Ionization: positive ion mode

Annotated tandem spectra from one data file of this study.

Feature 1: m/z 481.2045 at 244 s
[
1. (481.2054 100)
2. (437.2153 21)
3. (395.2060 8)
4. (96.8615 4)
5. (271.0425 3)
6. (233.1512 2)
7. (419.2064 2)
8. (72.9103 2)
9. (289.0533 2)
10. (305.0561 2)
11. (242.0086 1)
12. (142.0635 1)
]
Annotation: Ion C22H34NaO10+, likely [M+Na]+ of C22H34O10; structure open.
Annotated peaks: 481.2054: C22H34NaO10+ (precursor) | 437.2153: C21H34NaO8+ (CO2 lost) | 419.2064: C21H32NaO7+ (CH2O3 lost) | 395.2060: C19H32NaO7+ (C3H2O3 lost) | 289.0533: C9H14NaO9+ (C13H20O lost) | 271.0425: C9H12NaO8+ | 233.1512: C13H22NaO2+
Candidates for C22H34O10 [M+Na]+, with the chance of each: CC1=CC(=O)CC(C)(C)C1CCC(C)OC1OC(COC(=O)CC(=O)O)C(O)C(O)C1O (35%) | none of these (65%)

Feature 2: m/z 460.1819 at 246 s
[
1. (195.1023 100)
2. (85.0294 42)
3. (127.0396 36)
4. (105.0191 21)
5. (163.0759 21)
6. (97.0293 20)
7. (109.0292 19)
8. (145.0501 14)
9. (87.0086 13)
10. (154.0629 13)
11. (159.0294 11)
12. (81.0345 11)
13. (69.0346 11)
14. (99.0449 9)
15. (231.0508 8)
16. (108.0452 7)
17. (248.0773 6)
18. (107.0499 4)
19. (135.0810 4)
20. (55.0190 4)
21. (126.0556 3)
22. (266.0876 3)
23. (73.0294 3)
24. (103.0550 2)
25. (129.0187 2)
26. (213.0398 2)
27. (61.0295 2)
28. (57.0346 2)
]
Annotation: Ion C20H30NO11+, likely [M+NH4]+ of C20H26O11; structure open.
Annotated peaks: 248.0773: C9H14NO7+ | 231.0508: C9H11O7+ | 195.1023: C11H15O3+ | 163.0759: C10H11O2+ | 159.0294: C6H7O5+ | 154.0629: C8H10O3+• | 145.0501: C6H9O4+ | 135.0810: C9H11O+ | 127.0396: C6H7O3+ | 109.0292: C6H5O2+ | 107.0499: C7H7O+ | 105.0191: C3H5O4+ | 99.0449: C5H7O2+ | 97.0293: C5H5O2+ | 87.0086: C3H3O3+ | 85.0294: C4H5O2+ | 81.0345: C5H5O+ | 69.0346: C4H5O+
Candidates for C20H26O11 [M+NH4]+, with the chance of each: C=CCc1cc(OC)c(OC2OC(COC(=O)CC(=O)O)C(O)C(O)C2O)c(OC)c1 (in silico) (11%) | none of these (89%)

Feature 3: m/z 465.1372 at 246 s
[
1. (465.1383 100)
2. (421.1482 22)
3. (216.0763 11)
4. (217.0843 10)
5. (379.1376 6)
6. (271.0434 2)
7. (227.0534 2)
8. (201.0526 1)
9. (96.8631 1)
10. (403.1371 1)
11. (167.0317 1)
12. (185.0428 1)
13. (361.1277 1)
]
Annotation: Ion C20H26NaO11+, likely [M+Na]+ of C20H26O11; structure open.
Annotated peaks: 465.1383: C20H26NaO11+ (precursor) | 421.1482: C19H26NaO9+ (CO2 lost) | 403.1371: C19H24NaO8+ (CH2O3 lost) | 379.1376: C17H24NaO8+ (C3H2O3 lost) | 271.0434: C9H12NaO8+ (C11H14O3 lost) | 227.0534: C8H12NaO6+ | 217.0843: C11H14NaO3+ | 216.0763: C11H13NaO3+• | 201.0526: C10H10NaO3+
Candidates for C20H26O11 [M+Na]+, with the chance of each: CC=Cc1cc(OC)c(OC2OC(COC(=O)CC(=O)O)C(O)C(O)C2O)c(OC)c1 (in silico) (18%) | none of these (82%)

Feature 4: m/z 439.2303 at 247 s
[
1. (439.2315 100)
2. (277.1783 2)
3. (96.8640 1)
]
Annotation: Composition C21H36NaO8+; not identified further.
Annotated peaks: 439.2315: C21H36NaO8+ (precursor) | 277.1783: C15H26NaO3+ (C6H10O5 lost)

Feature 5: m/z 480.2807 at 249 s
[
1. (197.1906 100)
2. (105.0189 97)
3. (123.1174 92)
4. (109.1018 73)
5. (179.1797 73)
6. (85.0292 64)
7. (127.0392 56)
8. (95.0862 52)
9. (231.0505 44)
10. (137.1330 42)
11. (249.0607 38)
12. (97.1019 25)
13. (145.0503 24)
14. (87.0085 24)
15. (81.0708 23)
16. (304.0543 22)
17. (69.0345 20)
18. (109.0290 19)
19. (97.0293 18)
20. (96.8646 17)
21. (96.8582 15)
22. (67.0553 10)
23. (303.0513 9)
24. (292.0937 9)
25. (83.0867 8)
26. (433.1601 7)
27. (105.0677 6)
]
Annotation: Ion C22H42NO10+, likely [M+NH4]+ of C22H38O10; structure open.
Annotated peaks: 249.0607: C9H13O8+ | 231.0505: C9H11O7+ | 197.1906: C13H25O+ | 179.1797: C13H23+ | 145.0503: C6H9O4+ | 137.1330: C10H17+ | 127.0392: C6H7O3+ | 123.1174: C9H15+ | 109.1018: C8H13+ | 109.0290: C6H5O2+ | 105.0189: C3H5O4+ | 97.1019: C7H13+ | 97.0293: C5H5O2+ | 95.0862: C7H11+ | 87.0085: C3H3O3+ | 85.0292: C4H5O2+ | 83.0867: C6H11+ | 81.0708: C6H9+ | 69.0345: C4H5O+ | 67.0553: C5H7+

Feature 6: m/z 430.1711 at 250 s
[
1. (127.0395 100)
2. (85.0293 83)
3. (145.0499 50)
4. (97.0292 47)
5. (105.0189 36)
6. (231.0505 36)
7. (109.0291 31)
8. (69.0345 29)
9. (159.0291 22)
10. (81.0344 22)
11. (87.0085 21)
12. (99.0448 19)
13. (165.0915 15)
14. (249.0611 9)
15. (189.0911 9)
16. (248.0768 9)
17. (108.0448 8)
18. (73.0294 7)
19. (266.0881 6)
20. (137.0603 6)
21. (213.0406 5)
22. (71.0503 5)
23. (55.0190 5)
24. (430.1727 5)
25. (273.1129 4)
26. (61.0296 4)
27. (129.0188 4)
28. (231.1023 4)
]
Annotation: Composition C19H28NO10+; not identified further.
Annotated peaks: 430.1727: C19H28NO10+ (precursor) | 273.1129: C16H17O4+ (C3H11NO6 lost) | 266.0881: C9H16NO8+ (C10H12O2 lost) | 249.0611: C9H13O8+ (C10H15NO2 lost) | 248.0768: C9H14NO7+ (C10H14O3 lost) | 231.0505: C9H11O7+ (C10H17NO3 lost) | 213.0406: C9H9O6+ | 189.0911: C12H13O2+ | 165.0915: C10H13O2+ | 159.0291: C6H7O5+ | 145.0499: C6H9O4+ | 137.0603: C8H9O2+ | 127.0395: C6H7O3+ | 109.0291: C6H5O2+ | 105.0189: C3H5O4+ | 99.0448: C5H7O2+ | 97.0292: C5H5O2+ | 87.0085: C3H3O3+ | 85.0293: C4H5O2+ | 81.0344: C5H5O+ | 73.0294: C3H5O2+ | 71.0503: C4H7O+ | 69.0345: C4H5O+ | 55.0190: C3H3O+

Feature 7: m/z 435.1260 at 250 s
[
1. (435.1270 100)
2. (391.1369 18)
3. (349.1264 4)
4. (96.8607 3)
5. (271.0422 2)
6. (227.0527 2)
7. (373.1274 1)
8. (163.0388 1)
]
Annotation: Ion C19H24NaO10+, likely [M+Na]+ of C19H24O10; structure open.
Annotated peaks: 435.1270: C19H24NaO10+ (precursor) | 391.1369: C18H24NaO8+ (CO2 lost) | 373.1274: C18H22NaO7+ (CH2O3 lost) | 349.1264: C16H22NaO7+ (C3H2O3 lost) | 227.0527: C8H12NaO6+
Candidates for C19H24O10 [M+Na]+, with the chance of each: C=CCc1ccc(OC2OC(COC(=O)CC(=O)O)C(O)C(O)C2O)c(OC)c1 (45%) | none of these (55%)

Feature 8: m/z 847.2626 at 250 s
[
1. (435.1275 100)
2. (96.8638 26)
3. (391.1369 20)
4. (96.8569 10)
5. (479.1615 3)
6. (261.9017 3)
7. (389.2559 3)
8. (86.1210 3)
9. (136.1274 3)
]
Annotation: Ion C38H48NaO20+, likely [2M+Na]+ of C19H24O10; structure open. This ion alone may not settle the call.
Annotated peaks: 435.1275: C19H24NaO10+ | 391.1369: C18H24NaO8+

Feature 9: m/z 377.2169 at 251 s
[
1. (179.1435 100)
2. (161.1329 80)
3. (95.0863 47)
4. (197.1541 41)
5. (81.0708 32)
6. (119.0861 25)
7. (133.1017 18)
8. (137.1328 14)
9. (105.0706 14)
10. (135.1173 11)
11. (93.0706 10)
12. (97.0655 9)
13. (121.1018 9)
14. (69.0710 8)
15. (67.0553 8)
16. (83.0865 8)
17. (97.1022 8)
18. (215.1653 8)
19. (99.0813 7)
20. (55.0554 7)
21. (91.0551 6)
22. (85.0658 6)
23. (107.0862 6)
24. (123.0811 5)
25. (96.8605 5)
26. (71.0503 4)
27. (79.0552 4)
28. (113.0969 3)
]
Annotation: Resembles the [M+H]+ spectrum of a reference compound (CC(O)CCC1C(COC2OC(CO)C(O)C(O)C2O)CC(O)CC1(C)C, m/z 393.2483); the precursor differs by -CH4. (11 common, 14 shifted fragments) So [M+H]+ of C18H32O8. The scaffold is a hypothesis.
Annotated peaks: 215.1653: C12H23O3+ (C6H10O5 lost) | 197.1541: C12H21O2+ (C6H12O6 lost) | 179.1435: C12H19O+ (C6H14O7 lost) | 161.1329: C12H17+ | 137.1328: C10H17+ | 135.1173: C10H15+ | 133.1017: C10H13+ | 123.0811: C8H11O+ | 121.1018: C9H13+ | 119.0861: C9H11+ | 107.0862: C8H11+ | 105.0706: C8H9+ | 99.0813: C6H11O+ | 97.1022: C7H13+ | 95.0863: C7H11+ | 93.0706: C7H9+ | 91.0551: C7H7+ | 85.0658: C5H9O+ | 83.0865: C6H11+ | 81.0708: C6H9+ | 79.0552: C6H7+ | 67.0553: C5H7+

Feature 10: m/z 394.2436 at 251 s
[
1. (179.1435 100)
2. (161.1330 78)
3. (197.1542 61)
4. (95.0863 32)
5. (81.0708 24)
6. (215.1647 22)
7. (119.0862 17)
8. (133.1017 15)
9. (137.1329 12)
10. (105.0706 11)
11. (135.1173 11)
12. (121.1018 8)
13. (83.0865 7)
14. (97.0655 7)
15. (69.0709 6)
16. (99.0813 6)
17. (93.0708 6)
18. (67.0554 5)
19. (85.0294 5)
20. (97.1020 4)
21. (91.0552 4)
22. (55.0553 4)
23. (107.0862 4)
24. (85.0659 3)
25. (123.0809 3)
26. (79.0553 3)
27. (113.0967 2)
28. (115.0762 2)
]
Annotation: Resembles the [M+NH4]+ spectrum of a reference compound (CC(=O)CCC1=C(C)C(OC2OC(CO)C(O)C(O)C2O)C(O)CC1(C)C, m/z 406.2435); the precursor differs by -C. 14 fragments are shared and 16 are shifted. That gives C18H32O8 ([M+NH4]+). Treat the relationship as a lead only.
Annotated peaks: 215.1647: C12H23O3+ (C6H13NO5 lost) | 197.1542: C12H21O2+ (C6H15NO6 lost) | 179.1435: C12H19O+ | 161.1330: C12H17+ | 137.1329: C10H17+ | 135.1173: C10H15+ | 133.1017: C10H13+ | 123.0809: C8H11O+ | 121.1018: C9H13+ | 119.0862: C9H11+ | 107.0862: C8H11+ | 105.0706: C8H9+ | 99.0813: C6H11O+ | 97.1020: C7H13+ | 97.0655: C6H9O+ | 95.0863: C7H11+ | 93.0708: C7H9+ | 91.0552: C7H7+ | 85.0659: C5H9O+ | 85.0294: C4H5O2+ | 83.0865: C6H11+ | 81.0708: C6H9+ | 79.0553: C6H7+ | 69.0709: C5H9+ | 67.0554: C5H7+ | 55.0553: C4H7+

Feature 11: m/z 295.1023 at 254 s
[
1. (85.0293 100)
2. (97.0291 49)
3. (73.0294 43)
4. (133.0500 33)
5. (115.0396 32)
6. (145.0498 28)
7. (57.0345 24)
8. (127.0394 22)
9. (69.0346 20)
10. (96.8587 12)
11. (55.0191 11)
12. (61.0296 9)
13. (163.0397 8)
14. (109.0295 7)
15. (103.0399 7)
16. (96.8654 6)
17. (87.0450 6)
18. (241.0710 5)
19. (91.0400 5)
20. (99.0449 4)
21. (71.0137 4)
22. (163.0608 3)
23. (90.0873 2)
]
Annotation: Composition C11H19O9+; not identified further.
Annotated peaks: 241.0710: C11H13O6+ (3 H2O lost) | 163.0397: C9H7O3+ (C2H12O6 lost) | 145.0498: C6H9O4+ (C5H10O5 lost) | 133.0500: C5H9O4+ (C6H10O5 lost) | 127.0394: C6H7O3+ (C5H12O6 lost) | 115.0396: C5H7O3+ (C6H12O6 lost) | 109.0295: C6H5O2+ (C5H14O7 lost) | 103.0399: C4H7O3+ (C7H12O6 lost) | 99.0449: C5H7O2+ (C6H12O7 lost) | 97.0291: C5H5O2+ (C6H14O7 lost) | 91.0400: C3H7O3+ | 87.0450: C4H7O2+ | 85.0293: C4H5O2+ | 73.0294: C3H5O2+ | 71.0137: C3H3O2+ | 69.0346: C4H5O+ | 61.0296: C2H5O2+ | 57.0345: C3H5O+ | 55.0191: C3H3O+

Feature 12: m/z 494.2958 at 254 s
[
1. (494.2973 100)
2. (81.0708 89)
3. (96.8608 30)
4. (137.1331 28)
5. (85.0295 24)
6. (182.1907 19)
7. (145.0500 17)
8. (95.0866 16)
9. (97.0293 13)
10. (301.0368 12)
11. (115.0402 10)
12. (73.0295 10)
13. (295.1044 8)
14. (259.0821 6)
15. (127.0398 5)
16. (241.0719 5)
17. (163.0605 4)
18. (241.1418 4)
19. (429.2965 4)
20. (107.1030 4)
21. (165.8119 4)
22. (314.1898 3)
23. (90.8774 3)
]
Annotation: Composition C23H44NO10+; not identified further.
Annotated peaks: 494.2973: C23H44NO10+ (precursor) | 295.1044: C11H19O9+ (C12H25NO lost) | 259.0821: C11H15O7+ | 241.0719: C11H13O6+ | 182.1907: C12H24N+ | 163.0605: C6H11O5+ | 145.0500: C6H9O4+ | 137.1331: C10H17+ | 127.0398: C6H7O3+ | 115.0402: C5H7O3+ | 97.0293: C5H5O2+ | 95.0866: C7H11+ | 85.0295: C4H5O2+ | 81.0708: C6H9+ | 73.0295: C3H5O2+

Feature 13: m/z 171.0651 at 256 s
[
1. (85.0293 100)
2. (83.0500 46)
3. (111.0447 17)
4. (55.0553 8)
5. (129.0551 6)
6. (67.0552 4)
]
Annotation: Composition C8H11O4+; not identified further.
Annotated peaks: 129.0551: C6H9O3+ (C2H2O lost) | 111.0447: C6H7O2+ (C2H4O2 lost) | 85.0293: C4H5O2+ (C4H6O2 lost) | 83.0500: C5H7O+ (C3H4O3 lost) | 55.0553: C4H7+ (C4H4O4 lost)

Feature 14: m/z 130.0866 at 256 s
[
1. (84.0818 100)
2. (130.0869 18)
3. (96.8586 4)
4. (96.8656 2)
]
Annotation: Ion C6H12NO2+, likely [M+H]+ of C6H11NO2; structure open.
Annotated peaks: 130.0869: C6H12NO2+ (precursor) | 84.0818: C5H10N+ (CH2O2 lost)
Candidates for C6H11NO2 [M+H]+, with the chance of each: cycloleucine, NC1(C(=O)O)CCCC1 (11%) | none of these (89%)

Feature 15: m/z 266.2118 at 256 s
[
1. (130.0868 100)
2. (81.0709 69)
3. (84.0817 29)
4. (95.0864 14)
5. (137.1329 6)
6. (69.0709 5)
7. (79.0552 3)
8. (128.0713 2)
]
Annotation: Composition C16H28NO2+; not identified further. Class: Carboxylic acids and derivatives.
Annotated peaks: 137.1329: C10H17+ (C6H11NO2 lost) | 130.0868: C6H12NO2+ (C10H16 lost) | 95.0864: C7H11+ (C9H17NO2 lost) | 84.0817: C5H10N+ (C11H18O2 lost) | 81.0709: C6H9+ (C10H19NO2 lost) | 69.0709: C5H9+ (C11H19NO2 lost)

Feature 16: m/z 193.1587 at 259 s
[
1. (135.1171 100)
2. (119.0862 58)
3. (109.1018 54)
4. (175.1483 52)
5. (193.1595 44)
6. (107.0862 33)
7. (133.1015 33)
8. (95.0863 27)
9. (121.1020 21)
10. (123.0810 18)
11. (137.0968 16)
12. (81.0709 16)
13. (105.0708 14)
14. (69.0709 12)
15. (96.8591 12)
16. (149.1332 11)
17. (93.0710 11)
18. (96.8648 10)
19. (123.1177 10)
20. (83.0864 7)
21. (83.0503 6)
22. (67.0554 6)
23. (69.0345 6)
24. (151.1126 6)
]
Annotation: Composition C13H21O+; not identified further. Class: Prenol lipids.
Annotated peaks: 193.1595: C13H21O+ (precursor) | 175.1483: C13H19+ (H2O lost) | 151.1126: C10H15O+ (C3H6 lost) | 149.1332: C11H17+ (C2H4O lost) | 137.0968: C9H13O+ (C4H8 lost) | 135.1171: C10H15+ (C3H6O lost) | 133.1015: C10H13+ (C3H8O lost) | 123.1177: C9H15+ (C4H6O lost) | 123.0810: C8H11O+ (C5H10 lost) | 121.1020: C9H13+ (C4H8O lost) | 119.0862: C9H11+ (C4H10O lost) | 109.1018: C8H13+ (C5H8O lost) | 107.0862: C8H11+ (C5H10O lost) | 105.0708: C8H9+ (C5H12O lost) | 95.0863: C7H11+ (C6H10O lost) | 93.0710: C7H9+ (C6H12O lost) | 83.0864: C6H11+ (C7H10O lost) | 83.0503: C5H7O+ (C8H14 lost) | 81.0709: C6H9+ (C7H12O lost) | 69.0709: C5H9+ (C8H12O lost) | 69.0345: C4H5O+ (C9H16 lost) | 67.0554: C5H7+ (C8H14O lost)
Candidates, with the chance of each: Ionone, CC(=O)C=CC1C(C)=CCCC1(C)C as [M+H]+ (15%) | 4-(6,6-dimethyl-2-bicyclo[3.1.1]hept-2-enyl)butan-2-one, CC(=O)CCC1=CCC2CC1C2(C)C as [M+H]+ (3%) | C=C1CCC(O)C(C)(C)C1CCC(C)=O as [M+H-H2O]+ (3%) | none of these (79%)

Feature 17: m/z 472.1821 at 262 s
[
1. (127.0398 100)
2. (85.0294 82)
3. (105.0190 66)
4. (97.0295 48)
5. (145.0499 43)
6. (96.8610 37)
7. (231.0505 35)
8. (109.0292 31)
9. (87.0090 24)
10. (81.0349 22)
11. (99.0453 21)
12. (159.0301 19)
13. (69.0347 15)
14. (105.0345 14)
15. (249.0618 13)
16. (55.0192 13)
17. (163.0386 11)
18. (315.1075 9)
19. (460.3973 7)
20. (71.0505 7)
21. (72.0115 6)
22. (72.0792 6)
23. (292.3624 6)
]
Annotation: Ion C21H30NO11+, likely [M+NH4]+ of C21H26O11; structure open.
Annotated peaks: 315.1075: C14H19O8+ (C7H11NO3 lost) | 249.0618: C9H13O8+ | 231.0505: C9H11O7+ | 159.0301: C6H7O5+ | 145.0499: C6H9O4+ | 127.0398: C6H7O3+ | 109.0292: C6H5O2+ | 105.0345: C7H5O+ | 105.0190: C3H5O4+ | 99.0453: C5H7O2+ | 97.0295: C5H5O2+ | 87.0090: C3H3O3+ | 85.0294: C4H5O2+ | 81.0349: C5H5O+ | 71.0505: C4H7O+ | 69.0347: C4H5O+

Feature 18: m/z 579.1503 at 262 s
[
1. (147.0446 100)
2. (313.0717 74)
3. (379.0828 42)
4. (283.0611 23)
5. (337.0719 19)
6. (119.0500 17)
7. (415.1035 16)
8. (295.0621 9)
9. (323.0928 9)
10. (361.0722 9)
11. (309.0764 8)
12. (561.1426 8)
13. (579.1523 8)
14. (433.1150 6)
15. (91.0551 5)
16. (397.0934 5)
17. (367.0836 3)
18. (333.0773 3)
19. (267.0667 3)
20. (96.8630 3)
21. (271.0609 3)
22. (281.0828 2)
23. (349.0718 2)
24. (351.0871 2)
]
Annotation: Ion C30H27O12+, likely [M+H]+ of C30H26O12; structure open. Class: Flavonoids.
Annotated peaks: 579.1523: C30H27O12+ (precursor) | 561.1426: C30H25O11+ (H2O lost) | 433.1150: C21H21O10+ (C9H6O2 lost) | 415.1035: C21H19O9+ (C9H8O3 lost) | 397.0934: C21H17O8+ (C9H10O4 lost) | 379.0828: C21H15O7+ | 361.0722: C21H13O6+ | 337.0719: C19H13O6+ | 323.0928: C19H15O5+ | 313.0717: C17H13O6+ | 309.0764: C18H13O5+ | 295.0621: C17H11O5+ | 283.0611: C16H11O5+ | 147.0446: C9H7O2+ | 119.0500: C8H7O+ | 91.0551: C7H7+
Candidates for C30H26O12 [M+H]+, with the chance of each: Vitexin 2''-O-p-coumarate, O=C(C=Cc1ccc(O)cc1)OC1C(c2c(O)cc(O)c3c(=O)cc(-c4ccc(O)cc4)oc23)OC(CO)C(O)C1O (32%) | O=C(C=Cc1ccc(O)cc1)OCC1OC(c2c(O)cc(O)c3c(=O)cc(-c4ccc(O)cc4)oc23)C(O)C(O)C1O (in silico) (14%) | none of these (54%)

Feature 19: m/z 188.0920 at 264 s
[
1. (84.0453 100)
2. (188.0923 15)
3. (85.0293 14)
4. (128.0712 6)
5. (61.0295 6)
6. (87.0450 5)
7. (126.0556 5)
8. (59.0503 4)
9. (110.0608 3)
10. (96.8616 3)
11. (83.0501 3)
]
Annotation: Composition C8H14NO4+; not identified further.
Annotated peaks: 188.0923: C8H14NO4+ (precursor) | 128.0712: C6H10NO2+ (C2H4O2 lost) | 126.0556: C6H8NO2+ (C2H6O2 lost) | 87.0450: C4H7O2+ (C4H7NO2 lost) | 85.0293: C4H5O2+ (C4H9NO2 lost) | 84.0453: C4H6NO+ (C4H8O3 lost) | 61.0295: C2H5O2+ (C6H9NO2 lost)

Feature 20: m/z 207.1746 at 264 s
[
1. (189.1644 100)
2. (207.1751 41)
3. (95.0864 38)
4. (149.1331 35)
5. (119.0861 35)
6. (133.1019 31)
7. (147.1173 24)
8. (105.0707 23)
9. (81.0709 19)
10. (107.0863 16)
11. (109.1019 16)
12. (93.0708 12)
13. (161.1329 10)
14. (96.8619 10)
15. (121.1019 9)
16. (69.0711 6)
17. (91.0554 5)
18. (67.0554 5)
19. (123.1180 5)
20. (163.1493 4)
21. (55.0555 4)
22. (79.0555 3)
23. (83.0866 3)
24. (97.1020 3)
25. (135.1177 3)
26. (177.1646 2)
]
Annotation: Composition C14H23O+; not identified further.
Annotated peaks: 207.1751: C14H23O+ (precursor) | 189.1644: C14H21+ (H2O lost) | 163.1493: C12H19+ (C2H4O lost) | 161.1329: C12H17+ (C2H6O lost) | 149.1331: C11H17+ (C3H6O lost) | 147.1173: C11H15+ (C3H8O lost) | 133.1019: C10H13+ (C4H10O lost) | 123.1180: C9H15+ (C5H8O lost) | 121.1019: C9H13+ (C5H10O lost) | 119.0861: C9H11+ (C5H12O lost) | 109.1019: C8H13+ (C6H10O lost) | 107.0863: C8H11+ (C6H12O lost) | 105.0707: C8H9+ (C6H14O lost) | 95.0864: C7H11+ (C7H12O lost) | 93.0708: C7H9+ (C7H14O lost) | 91.0554: C7H7+ (C7H16O lost) | 81.0709: C6H9+ (C8H14O lost) | 69.0711: C5H9+ (C9H14O lost) | 67.0554: C5H7+ (C9H16O lost)

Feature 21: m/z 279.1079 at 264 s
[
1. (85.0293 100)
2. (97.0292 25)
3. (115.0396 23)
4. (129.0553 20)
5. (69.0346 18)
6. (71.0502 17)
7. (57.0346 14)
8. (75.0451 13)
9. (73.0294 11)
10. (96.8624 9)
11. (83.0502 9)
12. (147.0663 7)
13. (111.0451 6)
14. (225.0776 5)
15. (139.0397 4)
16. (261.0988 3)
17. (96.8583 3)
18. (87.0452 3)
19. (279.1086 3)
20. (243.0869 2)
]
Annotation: Composition C11H19O8+; not identified further. Class: Organooxygen compounds.
Annotated peaks: 279.1086: C11H19O8+ (precursor) | 225.0776: C11H13O5+ (3 H2O lost) | 147.0663: C6H11O4+ (C5H8O4 lost) | 129.0553: C6H9O3+ (C5H10O5 lost) | 115.0396: C5H7O3+ (C6H12O5 lost) | 111.0451: C6H7O2+ (C5H12O6 lost) | 97.0292: C5H5O2+ (C6H14O6 lost) | 85.0293: C4H5O2+ (C7H14O6 lost) | 83.0502: C5H7O+ (C6H12O7 lost) | 75.0451: C3H7O2+ | 73.0294: C3H5O2+ | 71.0502: C4H7O+ | 69.0346: C4H5O+ | 57.0346: C3H5O+
Candidates for C11H20O9 [M+H-H2O]+, with the chance of each: CC1OC(OC2C(O)OCC(O)C2O)C(O)C(O)C1O (11%) | none of these (89%)

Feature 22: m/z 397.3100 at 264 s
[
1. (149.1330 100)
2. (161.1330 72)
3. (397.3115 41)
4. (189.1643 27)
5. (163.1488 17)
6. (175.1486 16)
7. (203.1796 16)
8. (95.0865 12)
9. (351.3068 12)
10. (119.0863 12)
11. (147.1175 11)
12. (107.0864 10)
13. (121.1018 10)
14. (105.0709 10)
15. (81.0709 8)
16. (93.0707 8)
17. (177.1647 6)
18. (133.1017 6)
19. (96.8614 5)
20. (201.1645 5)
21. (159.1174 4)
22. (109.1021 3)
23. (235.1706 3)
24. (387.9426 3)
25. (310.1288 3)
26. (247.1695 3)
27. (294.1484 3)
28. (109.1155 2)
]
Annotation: Composition C27H41O2+; not identified further. Class: Steroids and steroid derivatives.
Annotated peaks: 397.3115: C27H41O2+ (precursor) | 351.3068: C26H39+ (CH2O2 lost) | 203.1796: C15H23+ (C12H18O2 lost) | 201.1645: C15H21+ (C12H20O2 lost) | 189.1643: C14H21+ | 177.1647: C13H21+ | 175.1486: C13H19+ | 163.1488: C12H19+ | 161.1330: C12H17+ | 149.1330: C11H17+ | 147.1175: C11H15+ | 133.1017: C10H13+ | 121.1018: C9H13+ | 119.0863: C9H11+ | 107.0864: C8H11+ | 105.0709: C8H9+ | 95.0865: C7H11+ | 93.0707: C7H9+ | 81.0709: C6H9+
